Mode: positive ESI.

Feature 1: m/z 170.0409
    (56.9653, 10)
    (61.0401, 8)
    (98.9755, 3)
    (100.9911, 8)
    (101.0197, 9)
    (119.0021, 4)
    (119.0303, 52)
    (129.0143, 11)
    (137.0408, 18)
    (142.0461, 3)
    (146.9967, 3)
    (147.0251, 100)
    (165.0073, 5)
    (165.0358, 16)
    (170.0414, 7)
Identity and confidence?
No confident match or formula. Retention 0.3 min.

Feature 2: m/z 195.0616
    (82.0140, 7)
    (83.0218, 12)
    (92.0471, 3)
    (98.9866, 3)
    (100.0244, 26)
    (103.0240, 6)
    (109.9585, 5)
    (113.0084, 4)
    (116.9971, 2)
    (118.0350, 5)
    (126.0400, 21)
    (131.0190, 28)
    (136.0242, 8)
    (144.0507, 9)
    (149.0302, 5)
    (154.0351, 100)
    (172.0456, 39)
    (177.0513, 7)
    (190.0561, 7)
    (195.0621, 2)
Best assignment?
No annotation. Retention 0.3 min.

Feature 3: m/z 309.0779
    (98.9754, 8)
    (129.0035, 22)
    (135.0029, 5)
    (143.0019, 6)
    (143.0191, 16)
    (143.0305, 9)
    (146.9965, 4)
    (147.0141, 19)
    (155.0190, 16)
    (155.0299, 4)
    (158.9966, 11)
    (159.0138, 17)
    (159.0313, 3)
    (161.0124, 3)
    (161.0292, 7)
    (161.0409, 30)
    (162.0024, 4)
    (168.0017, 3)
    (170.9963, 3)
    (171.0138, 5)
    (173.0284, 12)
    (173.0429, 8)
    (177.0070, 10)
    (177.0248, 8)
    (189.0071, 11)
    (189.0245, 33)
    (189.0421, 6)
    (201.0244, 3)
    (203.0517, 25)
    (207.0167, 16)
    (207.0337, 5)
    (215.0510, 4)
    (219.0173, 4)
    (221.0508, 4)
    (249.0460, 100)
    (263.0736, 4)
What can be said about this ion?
No confident match or formula. Retention 0.3 min.

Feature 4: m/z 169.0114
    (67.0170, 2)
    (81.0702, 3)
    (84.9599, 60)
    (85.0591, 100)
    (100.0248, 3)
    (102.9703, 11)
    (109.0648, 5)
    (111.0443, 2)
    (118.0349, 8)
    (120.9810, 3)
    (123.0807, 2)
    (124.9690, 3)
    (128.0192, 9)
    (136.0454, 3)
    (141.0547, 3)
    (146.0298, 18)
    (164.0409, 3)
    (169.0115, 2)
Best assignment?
No confident match or formula. Retention 0.3 min.

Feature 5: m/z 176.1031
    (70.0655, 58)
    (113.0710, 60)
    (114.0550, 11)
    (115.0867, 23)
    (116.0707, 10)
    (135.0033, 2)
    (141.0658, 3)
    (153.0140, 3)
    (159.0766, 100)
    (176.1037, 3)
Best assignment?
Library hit: Citrulline; C6H13N3O3; [M+H]+; N=C(O)NCCCC(N)C(=O)O. Belongs to Organic acids and derivatives > Carboxylic acids and derivatives. Retention 0.3 min.
Fragment ions: 70.0655 = C4H8N+; 113.0710 = C5H9N2O+ (loss of CH5NO2); 114.0550 = C5H8NO2+ (loss of CH6N2O); 115.0867 = C5H11N2O+ (loss of CH3NO2); 116.0707 = C5H10NO2+ (loss of CH4N2O); 141.0658 = C6H9N2O2+ (loss of H2O + NH3); 159.0766 = C6H11N2O3+ (loss of NH3); 176.1037 = C6H14N3O3+ (precursor)

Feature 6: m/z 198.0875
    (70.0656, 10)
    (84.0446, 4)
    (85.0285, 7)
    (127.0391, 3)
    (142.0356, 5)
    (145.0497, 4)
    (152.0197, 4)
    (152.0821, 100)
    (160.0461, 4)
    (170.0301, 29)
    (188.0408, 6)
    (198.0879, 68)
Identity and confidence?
C8H12N3O3+; most likely C8H11N3O3 as [M+H]+. No structure assigned. Confidence 0.98. Retention 0.3 min.
Structure candidates for C8H11N3O3 [M+H]+, most likely first: N-Acetylhistidine, CC(=O)NC(Cc1cnc[nH]1)C(=O)O 0.45; other 0.55
Fragment ions: 70.0656 = C4H8N+; 84.0446 = C4H6NO+; 85.0285 = C4H5O2+; 152.0821 = C7H10N3O+ (loss of CH2O2); 198.0879 = C8H12N3O3+ (precursor)

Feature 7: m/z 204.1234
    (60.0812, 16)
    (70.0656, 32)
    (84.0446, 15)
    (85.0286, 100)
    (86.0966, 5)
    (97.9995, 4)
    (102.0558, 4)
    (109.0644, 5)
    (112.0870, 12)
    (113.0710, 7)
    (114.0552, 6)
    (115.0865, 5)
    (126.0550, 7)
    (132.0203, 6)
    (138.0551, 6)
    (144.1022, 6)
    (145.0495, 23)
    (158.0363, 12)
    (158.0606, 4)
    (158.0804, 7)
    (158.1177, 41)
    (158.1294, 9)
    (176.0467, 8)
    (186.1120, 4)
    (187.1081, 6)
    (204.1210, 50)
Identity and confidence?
The ion is C9H18NO4+. Confidence 1.00. Retention 0.3 min.
Fragment ions: 60.0812 = C3H10N+; 70.0656 = C4H8N+; 84.0446 = C4H6NO+; 85.0286 = C4H5O2+; 86.0966 = C5H12N+; 102.0558 = C4H8NO2+; 109.0644 = C7H9O+ (loss of C2H9NO3); 114.0552 = C5H8NO2+ (loss of C4H10O2); 126.0550 = C6H8NO2+ (loss of C3H10O2); 138.0551 = C7H8NO2+ (loss of C2H10O2); 144.1022 = C7H14NO2+ (loss of C2H4O2); 145.0495 = C6H9O4+ (loss of C3H9N); 158.0804 = C7H12NO3+ (loss of C2H6O); 158.1177 = C8H16NO2+ (loss of CH2O2); 186.1120 = C9H16NO3+ (loss of H2O); 204.1210 = C9H18NO4+ (precursor)

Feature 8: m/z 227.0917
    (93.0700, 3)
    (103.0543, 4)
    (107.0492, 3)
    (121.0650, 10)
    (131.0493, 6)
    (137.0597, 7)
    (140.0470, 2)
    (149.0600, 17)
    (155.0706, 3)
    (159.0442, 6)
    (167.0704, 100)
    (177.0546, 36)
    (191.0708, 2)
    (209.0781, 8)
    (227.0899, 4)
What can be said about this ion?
C11H15O5+; most likely C11H14O5 as [M+H]+. No structure assigned. Confidence 0.98. Retention 0.4 min.
Fragment ions: 103.0543 = C8H7+; 121.0650 = C8H9O+; 131.0493 = C9H7O+ (loss of C2H8O4); 137.0597 = C8H9O2+ (loss of C3H6O3); 149.0600 = C9H9O2+ (loss of C2H6O3); 159.0442 = C10H7O2+ (loss of CH8O3); 167.0704 = C9H11O3+ (loss of C2H4O2); 177.0546 = C10H9O3+ (loss of CH6O2); 227.0899 = C11H15O5+ (precursor)

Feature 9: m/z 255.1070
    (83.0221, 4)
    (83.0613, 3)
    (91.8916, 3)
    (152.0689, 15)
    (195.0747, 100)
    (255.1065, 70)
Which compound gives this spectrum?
No annotation. Retention 0.4 min.

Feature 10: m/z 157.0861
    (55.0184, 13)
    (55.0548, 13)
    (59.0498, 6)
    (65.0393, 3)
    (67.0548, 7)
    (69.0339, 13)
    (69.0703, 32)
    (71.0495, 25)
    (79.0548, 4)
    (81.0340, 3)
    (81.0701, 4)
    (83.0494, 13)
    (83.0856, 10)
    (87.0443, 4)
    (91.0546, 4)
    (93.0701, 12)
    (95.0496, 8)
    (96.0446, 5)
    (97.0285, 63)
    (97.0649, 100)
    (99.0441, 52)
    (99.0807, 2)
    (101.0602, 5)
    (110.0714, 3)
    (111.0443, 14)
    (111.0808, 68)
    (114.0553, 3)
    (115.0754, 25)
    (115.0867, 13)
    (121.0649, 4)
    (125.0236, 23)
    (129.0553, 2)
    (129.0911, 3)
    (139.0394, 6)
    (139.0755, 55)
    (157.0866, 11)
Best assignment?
The ion is C8H13O3+. Confidence 1.00. Retention 0.4 min.
Fragment ions: 55.0184 = C3H3O+; 55.0548 = C4H7+; 59.0498 = C3H7O+ (loss of C5H6O2); 67.0548 = C5H7+ (loss of C3H6O3); 69.0339 = C4H5O+ (loss of C4H8O2); 69.0703 = C5H9+ (loss of C3H4O3); 71.0495 = C4H7O+ (loss of C4H6O2); 79.0548 = C6H7+ (loss of C2H6O3); 81.0701 = C6H9+ (loss of C2H4O3); 83.0494 = C5H7O+ (loss of C3H6O2); 83.0856 = C6H11+ (loss of C2H2O3); 93.0701 = C7H9+ (loss of CH2O2 + H2O); 95.0496 = C6H7O+ (loss of C2H6O2); 97.0285 = C5H5O2+ (loss of C3H8O); 97.0649 = C6H9O+ (loss of C2H4O2); 99.0441 = C5H7O2+ (loss of C3H6O); 101.0602 = C5H9O2+ (loss of C3H4O); 111.0443 = C6H7O2+ (loss of C2H6O); 111.0808 = C7H11O+ (loss of CH2O2); 115.0754 = C6H11O2+ (loss of C2H2O); 121.0649 = C8H9O+ (loss of 2 H2O); 139.0755 = C8H11O2+ (loss of H2O); 157.0866 = C8H13O3+ (precursor)

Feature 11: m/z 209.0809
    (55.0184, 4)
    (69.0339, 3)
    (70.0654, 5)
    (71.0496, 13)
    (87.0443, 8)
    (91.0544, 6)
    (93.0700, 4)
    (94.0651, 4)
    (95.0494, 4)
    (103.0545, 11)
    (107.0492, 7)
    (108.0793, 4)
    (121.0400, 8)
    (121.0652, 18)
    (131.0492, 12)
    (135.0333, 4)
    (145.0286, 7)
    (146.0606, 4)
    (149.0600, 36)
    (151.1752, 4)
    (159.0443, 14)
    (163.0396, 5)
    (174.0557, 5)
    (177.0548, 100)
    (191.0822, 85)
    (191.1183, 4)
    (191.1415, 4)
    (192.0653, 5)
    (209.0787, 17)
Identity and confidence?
The ion is C11H13O4+. Confidence 1.00. Retention 0.4 min.
Fragment ions: 55.0184 = C3H3O+; 71.0496 = C4H7O+; 87.0443 = C4H7O2+; 91.0544 = C7H7+; 93.0700 = C7H9+; 103.0545 = C8H7+; 107.0492 = C7H7O+; 121.0652 = C8H9O+ (loss of C3H4O3); 131.0492 = C9H7O+ (loss of C2H6O3); 145.0286 = C9H5O2+ (loss of C2H8O2); 149.0600 = C9H9O2+ (loss of C2H4O2); 159.0443 = C10H7O2+ (loss of CH6O2); 163.0396 = C9H7O3+ (loss of C2H6O); 177.0548 = C10H9O3+ (loss of CH4O); 209.0787 = C11H13O4+ (precursor)

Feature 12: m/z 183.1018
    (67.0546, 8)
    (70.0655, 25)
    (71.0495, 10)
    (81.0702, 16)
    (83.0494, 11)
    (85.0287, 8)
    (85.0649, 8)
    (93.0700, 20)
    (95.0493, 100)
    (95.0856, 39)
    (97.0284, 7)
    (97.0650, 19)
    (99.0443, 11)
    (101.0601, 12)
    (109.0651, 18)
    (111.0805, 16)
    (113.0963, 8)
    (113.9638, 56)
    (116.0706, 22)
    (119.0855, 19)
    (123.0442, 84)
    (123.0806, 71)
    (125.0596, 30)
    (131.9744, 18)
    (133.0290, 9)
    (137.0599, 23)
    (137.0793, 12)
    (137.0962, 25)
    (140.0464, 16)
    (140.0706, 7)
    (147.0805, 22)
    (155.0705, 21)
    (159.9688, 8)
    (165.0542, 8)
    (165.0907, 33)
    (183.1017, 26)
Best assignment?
Level 4: C10H14O3 | [M+H]+. Retention 0.4 min.
Fragment ions: 67.0546 = C5H7+; 71.0495 = C4H7O+; 81.0702 = C6H9+; 83.0494 = C5H7O+; 85.0287 = C4H5O2+ (loss of C6H10O); 85.0649 = C5H9O+ (loss of C5H6O2); 93.0700 = C7H9+ (loss of C3H6O3); 95.0493 = C6H7O+ (loss of C4H8O2); 95.0856 = C7H11+ (loss of C3H4O3); 97.0284 = C5H5O2+ (loss of C5H10O); 97.0650 = C6H9O+ (loss of C4H6O2); 99.0443 = C5H7O2+ (loss of C5H8O); 101.0601 = C5H9O2+ (loss of C5H6O); 109.0651 = C7H9O+ (loss of C3H6O2); 111.0805 = C7H11O+ (loss of C3H4O2); 113.0963 = C7H13O+ (loss of C3H2O2); 119.0855 = C9H11+ (loss of CH2O2 + H2O); 123.0442 = C7H7O2+ (loss of C3H8O); 123.0806 = C8H11O+ (loss of C2H4O2); 125.0596 = C7H9O2+ (loss of C3H6O); 137.0599 = C8H9O2+ (loss of C2H6O); 137.0962 = C9H13O+ (loss of CH2O2); 140.0464 = C7H8O3+•; 147.0805 = C10H11O+ (loss of 2 H2O); 155.0705 = C8H11O3+ (loss of C2H4); 165.0907 = C10H13O2+ (loss of H2O); 183.1017 = C10H15O3+ (precursor)

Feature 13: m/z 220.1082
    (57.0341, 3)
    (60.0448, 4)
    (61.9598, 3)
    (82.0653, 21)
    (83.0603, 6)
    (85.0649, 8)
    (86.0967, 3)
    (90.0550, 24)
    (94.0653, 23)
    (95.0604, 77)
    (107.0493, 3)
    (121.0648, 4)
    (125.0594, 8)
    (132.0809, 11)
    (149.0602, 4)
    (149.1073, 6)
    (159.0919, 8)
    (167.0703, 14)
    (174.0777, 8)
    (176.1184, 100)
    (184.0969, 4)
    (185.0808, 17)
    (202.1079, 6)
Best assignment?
C11H14N3O2+; most likely C11H13N3O2 as [M+H]+. No structure assigned. Confidence 0.93. Retention 0.5 min.
Fragment ions: 60.0448 = C2H6NO+; 82.0653 = C5H8N+; 83.0603 = C4H7N2+; 85.0649 = C5H9O+; 90.0550 = C3H8NO2+; 94.0653 = C6H8N+; 95.0604 = C5H7N2+; 121.0648 = C8H9O+ (loss of C3H5N3O); 125.0594 = C7H9O2+ (loss of C4H5N3); 132.0809 = C9H10N+ (loss of C2H4N2O2); 149.1073 = C9H13N2+ (loss of C2HNO2); 159.0919 = C10H11N2+ (loss of CH3NO2); 176.1184 = C10H14N3+ (loss of CO2)

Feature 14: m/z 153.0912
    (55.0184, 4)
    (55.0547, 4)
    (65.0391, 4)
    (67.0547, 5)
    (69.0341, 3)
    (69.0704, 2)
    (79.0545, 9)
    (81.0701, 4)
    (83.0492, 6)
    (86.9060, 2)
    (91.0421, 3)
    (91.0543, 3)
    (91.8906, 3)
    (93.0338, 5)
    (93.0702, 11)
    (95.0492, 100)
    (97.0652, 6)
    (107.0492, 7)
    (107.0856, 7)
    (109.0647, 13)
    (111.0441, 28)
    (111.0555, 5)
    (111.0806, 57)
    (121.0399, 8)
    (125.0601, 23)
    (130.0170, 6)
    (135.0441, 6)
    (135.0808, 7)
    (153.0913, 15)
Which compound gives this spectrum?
The ion is C9H13O2+. Confidence 1.00. Retention 0.5 min.
Fragment ions: 55.0547 = C4H7+ (loss of C5H6O2); 65.0391 = C5H5+ (loss of C4H8O2); 67.0547 = C5H7+ (loss of C4H6O2); 79.0545 = C6H7+ (loss of C3H6O2); 81.0701 = C6H9+ (loss of C3H4O2); 83.0492 = C5H7O+ (loss of C4H6O); 93.0338 = C6H5O+ (loss of C3H8O); 93.0702 = C7H9+ (loss of C2H4O2); 95.0492 = C6H7O+ (loss of C3H6O); 97.0652 = C6H9O+ (loss of C3H4O); 107.0492 = C7H7O+ (loss of C2H6O); 107.0856 = C8H11+ (loss of CH2O2); 109.0647 = C7H9O+ (loss of C2H4O); 111.0441 = C6H7O2+ (loss of C3H6); 111.0806 = C7H11O+ (loss of C2H2O); 125.0601 = C7H9O2+ (loss of C2H4); 135.0808 = C9H11O+ (loss of H2O); 153.0913 = C9H13O2+ (precursor)

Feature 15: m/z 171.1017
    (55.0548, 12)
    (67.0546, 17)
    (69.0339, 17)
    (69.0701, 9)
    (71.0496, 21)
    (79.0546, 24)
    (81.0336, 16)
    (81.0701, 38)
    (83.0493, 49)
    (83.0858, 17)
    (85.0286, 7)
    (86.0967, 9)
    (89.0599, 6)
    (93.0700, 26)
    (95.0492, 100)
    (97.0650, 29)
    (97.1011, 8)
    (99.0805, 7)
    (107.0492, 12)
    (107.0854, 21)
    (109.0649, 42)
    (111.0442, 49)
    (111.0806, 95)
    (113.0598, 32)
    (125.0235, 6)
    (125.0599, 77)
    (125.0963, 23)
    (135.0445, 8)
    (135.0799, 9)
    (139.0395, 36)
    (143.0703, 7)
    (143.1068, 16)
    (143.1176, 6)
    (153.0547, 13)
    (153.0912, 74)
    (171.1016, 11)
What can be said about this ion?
C9H15O3+; most likely C9H14O3 as [M+H]+. No structure assigned. Confidence 0.85. Retention 0.5 min.
Fragment ions: 55.0548 = C4H7+; 67.0546 = C5H7+; 69.0339 = C4H5O+; 69.0701 = C5H9+; 71.0496 = C4H7O+; 79.0546 = C6H7+ (loss of C3H8O3); 81.0336 = C5H5O+ (loss of C4H10O2); 81.0701 = C6H9+ (loss of C3H6O3); 83.0493 = C5H7O+ (loss of C4H8O2); 83.0858 = C6H11+ (loss of C3H4O3); 85.0286 = C4H5O2+ (loss of C5H10O); 89.0599 = C4H9O2+ (loss of C5H6O); 93.0700 = C7H9+ (loss of C2H6O3); 95.0492 = C6H7O+ (loss of C3H8O2); 97.0650 = C6H9O+ (loss of C3H6O2); 97.1011 = C7H13+ (loss of C2H2O3); 99.0805 = C6H11O+ (loss of C3H4O2); 107.0492 = C7H7O+ (loss of C2H8O2); 107.0854 = C8H11+ (loss of CH2O2 + H2O); 109.0649 = C7H9O+ (loss of C2H6O2); 111.0442 = C6H7O2+ (loss of C3H8O); 111.0806 = C7H11O+ (loss of C2H4O2); 113.0598 = C6H9O2+ (loss of C3H6O); 125.0599 = C7H9O2+ (loss of C2H6O); 125.0963 = C8H13O+ (loss of CH2O2); 135.0799 = C9H11O+ (loss of 2 H2O); 143.0703 = C7H11O3+ (loss of C2H4); 143.1068 = C8H15O2+ (loss of CO); 153.0912 = C9H13O2+ (loss of H2O); 171.1016 = C9H15O3+ (precursor)

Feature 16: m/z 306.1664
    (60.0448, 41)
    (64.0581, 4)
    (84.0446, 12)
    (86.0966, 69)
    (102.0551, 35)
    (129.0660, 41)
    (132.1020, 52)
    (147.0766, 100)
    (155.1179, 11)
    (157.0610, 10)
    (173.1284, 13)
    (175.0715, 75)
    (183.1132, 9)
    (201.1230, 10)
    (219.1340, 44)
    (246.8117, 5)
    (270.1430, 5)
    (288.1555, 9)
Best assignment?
C12H24N3O6+; most likely C12H23N3O6 as [M+H]+. No structure assigned. Class: Polypeptides. Confidence 1.00. Retention 0.5 min.
Structure candidates for C12H23N3O6 [M+H]+, most likely first: Ser-Ser-Leu, CC(C)CC(NC(=O)C(CO)NC(=O)C(N)CO)C(=O)O 0.49; Ser-Ser-Ile, CCC(C)C(NC(=O)C(CO)NC(=O)C(N)CO)C(=O)O 0.10; other 0.41
Fragment ions: 60.0448 = C2H6NO+; 84.0446 = C4H6NO+; 86.0966 = C5H12N+; 102.0551 = C4H8NO2+; 129.0660 = C5H9N2O2+; 132.1020 = C6H14NO2+; 147.0766 = C5H11N2O3+; 155.1179 = C8H15N2O+; 157.0610 = C6H9N2O3+; 173.1284 = C8H17N2O2+; 175.0715 = C6H11N2O4+; 183.1132 = C9H15N2O2+; 201.1230 = C9H17N2O3+; 219.1340 = C9H19N2O4+ (loss of C3H5NO2); 288.1555 = C12H22N3O5+ (loss of H2O)

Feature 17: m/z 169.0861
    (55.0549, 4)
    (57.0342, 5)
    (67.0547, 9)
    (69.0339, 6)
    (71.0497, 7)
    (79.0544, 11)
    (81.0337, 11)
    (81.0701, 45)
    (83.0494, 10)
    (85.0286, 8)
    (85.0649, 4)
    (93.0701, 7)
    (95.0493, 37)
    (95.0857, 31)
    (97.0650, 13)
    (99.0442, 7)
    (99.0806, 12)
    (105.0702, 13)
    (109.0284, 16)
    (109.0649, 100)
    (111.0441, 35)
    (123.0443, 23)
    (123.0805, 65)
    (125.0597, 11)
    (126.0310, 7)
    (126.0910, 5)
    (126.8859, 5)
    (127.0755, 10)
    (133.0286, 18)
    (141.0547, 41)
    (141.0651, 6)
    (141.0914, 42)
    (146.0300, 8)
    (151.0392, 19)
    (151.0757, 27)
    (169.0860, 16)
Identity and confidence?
The ion is C9H13O3+. Confidence 1.00. Retention 0.5 min.
Fragment ions: 57.0342 = C3H5O+; 67.0547 = C5H7+; 69.0339 = C4H5O+; 71.0497 = C4H7O+ (loss of C5H6O2); 79.0544 = C6H7+ (loss of C3H6O3); 81.0337 = C5H5O+ (loss of C4H8O2); 81.0701 = C6H9+ (loss of C3H4O3); 83.0494 = C5H7O+ (loss of C4H6O2); 85.0286 = C4H5O2+ (loss of C5H8O); 85.0649 = C5H9O+ (loss of C4H4O2); 93.0701 = C7H9+ (loss of C2H4O3); 95.0493 = C6H7O+ (loss of C3H6O2); 95.0857 = C7H11+ (loss of C2H2O3); 97.0650 = C6H9O+ (loss of C3H4O2); 99.0442 = C5H7O2+ (loss of C4H6O); 99.0806 = C6H11O+ (loss of C3H2O2); 105.0702 = C8H9+ (loss of CH2O2 + H2O); 109.0284 = C6H5O2+ (loss of C3H8O); 109.0649 = C7H9O+ (loss of C2H4O2); 111.0441 = C6H7O2+ (loss of C3H6O); 123.0443 = C7H7O2+ (loss of C2H6O); 123.0805 = C8H11O+ (loss of CH2O2); 125.0597 = C7H9O2+ (loss of C2H4O); 127.0755 = C7H11O2+ (loss of C2H2O); 141.0547 = C7H9O3+ (loss of C2H4); 141.0914 = C8H13O2+ (loss of CO); 151.0757 = C9H11O2+ (loss of H2O); 169.0860 = C9H13O3+ (precursor)

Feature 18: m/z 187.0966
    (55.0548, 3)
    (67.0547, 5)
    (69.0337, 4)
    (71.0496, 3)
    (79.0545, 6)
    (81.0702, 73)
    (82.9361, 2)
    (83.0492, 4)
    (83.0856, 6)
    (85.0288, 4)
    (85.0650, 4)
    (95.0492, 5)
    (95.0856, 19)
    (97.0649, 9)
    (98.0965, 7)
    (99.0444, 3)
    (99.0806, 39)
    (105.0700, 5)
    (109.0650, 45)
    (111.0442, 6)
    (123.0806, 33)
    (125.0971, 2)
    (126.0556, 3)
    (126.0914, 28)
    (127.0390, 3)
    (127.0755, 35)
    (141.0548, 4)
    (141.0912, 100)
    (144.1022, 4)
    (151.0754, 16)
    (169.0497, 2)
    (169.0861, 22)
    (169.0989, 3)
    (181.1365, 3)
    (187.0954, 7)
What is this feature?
C9H15O4+; most likely C9H14O4 as [M+H]+. No structure assigned. Confidence 0.95. Retention 0.6 min.
Fragment ions: 67.0547 = C5H7+; 79.0545 = C6H7+; 81.0702 = C6H9+; 83.0856 = C6H11+; 85.0650 = C5H9O+; 95.0492 = C6H7O+ (loss of C3H8O3); 95.0856 = C7H11+ (loss of C2H4O4); 97.0649 = C6H9O+ (loss of C3H6O3); 99.0806 = C6H11O+ (loss of C3H4O3); 105.0700 = C8H9+ (loss of CH6O4); 109.0650 = C7H9O+ (loss of C2H6O3); 111.0442 = C6H7O2+ (loss of C3H8O2); 123.0806 = C8H11O+ (loss of CH2O2 + H2O); 127.0755 = C7H11O2+ (loss of C2H4O2); 141.0548 = C7H9O3+ (loss of C2H6O); 141.0912 = C8H13O2+ (loss of CH2O2); 151.0754 = C9H11O2+ (loss of 2 H2O); 169.0861 = C9H13O3+ (loss of H2O); 187.0954 = C9H15O4+ (precursor)

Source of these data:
Organism or sample type: Homo sapiens
Mass spectrometer: Q Exactive
Study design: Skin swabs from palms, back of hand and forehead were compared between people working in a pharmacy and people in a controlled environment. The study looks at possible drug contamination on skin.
Material: skin swab
Study: Pharm vs Control Skin study
Tags: Skin, Metabolomics, Drugs
Accession: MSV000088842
